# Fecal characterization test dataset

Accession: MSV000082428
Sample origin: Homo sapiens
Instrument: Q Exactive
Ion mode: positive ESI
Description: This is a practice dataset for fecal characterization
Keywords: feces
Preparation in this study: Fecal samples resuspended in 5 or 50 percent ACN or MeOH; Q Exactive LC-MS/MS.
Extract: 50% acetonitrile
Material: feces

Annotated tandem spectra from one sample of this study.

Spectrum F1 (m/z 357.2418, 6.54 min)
strong (>30%): 151.0753 [C9H11O2+] 317.2083
medium (5-30%): 191.1066 [C12H15O2+] 357.2416 [C23H33O3+ (precursor)] 95.0853 [C7H11+] 109.1011 [C8H13+] 121.1010 [C9H13+] 81.0700 [C6H9+] 177.0912 [C11H13O2+] 107.0856 [C8H11+] 189.0905 [C12H13O2+] 175.0755 [C11H11O2+] 339.2330 [C23H31O2+ loss of H2O] 135.1168 [C10H15+]
-> Composition C23H33O3+; not identified further. (p = 0.92).
Possible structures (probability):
  CC(=CCCC1(C)CCc2cc(O)c(C)c(C)c2O1)CCCC(C)C(=O)O as [M+H-H2O]+ (21%)
  COc1cc(C)c2c(c1)CCC(C)(CCC=C(C)CCC=C(C)C=O)O2 as [M+H]+ (in silico) (6%)
  not listed (73%)

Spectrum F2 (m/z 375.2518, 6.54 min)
strong (>30%): 191.1064 [C12H15O2+] 151.0752 [C9H11O2+] 177.0910 [C11H13O2+] 375.2499 [C23H35O4+ (precursor)] 137.0596 [C8H9O2+] 189.0909 [C12H13O2+]
medium (5-30%): 205.1225 [C13H17O2+] 335.1662 106.0501 152.0812 149.0960 [C10H13O+] 150.0673 [C9H10O2+•] 203.1064 [C13H15O2+] 192.1099
-> Composition C23H35O4+; not identified further. (p = 1.00)

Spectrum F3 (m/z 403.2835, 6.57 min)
strong (>30%): 325.2520 [C23H33O+ loss of C2H6O3] 147.1168 [C11H15+] 371.2584 [C24H35O3+ loss of CH4O] 403.2811 [C25H39O4+ (precursor)]
medium (5-30%): 353.2467 [C24H33O2+ loss of CH6O2] 145.1008 [C11H13+] 283.2627 [C18H35O2+] 81.0700 [C6H9+] 367.2624 [C25H35O2+ loss of 2 H2O] 95.0854 [C7H11+] 121.1014 [C9H13+] 213.1626 202.1236 123.0437 [C7H7O2+]
-> Composition C25H39O4+; not identified further. Likely class: Steroids and steroid derivatives. (p = 0.99)

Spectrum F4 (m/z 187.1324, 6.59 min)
strong (>30%): 109.1011 [C8H13+ loss of C2H6O3] 67.0545 [C5H7+]
medium (5-30%): 145.1011 173.1168 [C9H17O3+ loss of CH2] 131.0852 119.0855 [C9H11+ loss of CH8O3] 83.0855 [C6H11+] 88.0215 95.0856 [C7H11+ loss of C3H8O3] 155.1060 [C9H15O2+ loss of CH4O] 81.0699 [C6H9+] 159.1164 169.1010 91.0540 [C7H7+ loss of C3H12O3]
-> Likely formula C10H18O3 ([M+H]+, ion C10H19O3+). (p = 0.96).
Possible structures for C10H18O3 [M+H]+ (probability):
  Methyl 9-oxononanoate, COC(=O)CCCCCCCC=O (33%)
  not listed (67%)

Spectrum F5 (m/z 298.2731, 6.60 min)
strong (>30%): 71.0858 [C5H11+] 81.0699 [C6H9+] 57.0703 [C4H9+] 95.0854 [C7H11+] 83.0856 [C6H11+] 141.1272 [C9H17O+] 97.1012 [C7H13+] 69.0701 [C5H9+] 67.0545 [C5H7+] 123.1167 [C9H15+] 245.2265 [C18H29+ loss of 2 H2O + NH3] 109.1013 [C8H13+] 107.0855 [C8H11+] 263.2365 [C18H31O+ loss of H2O + NH3]
-> Composition C18H36NO2+; not identified further. Likely class: Fatty Acyls. (p = 1.00)
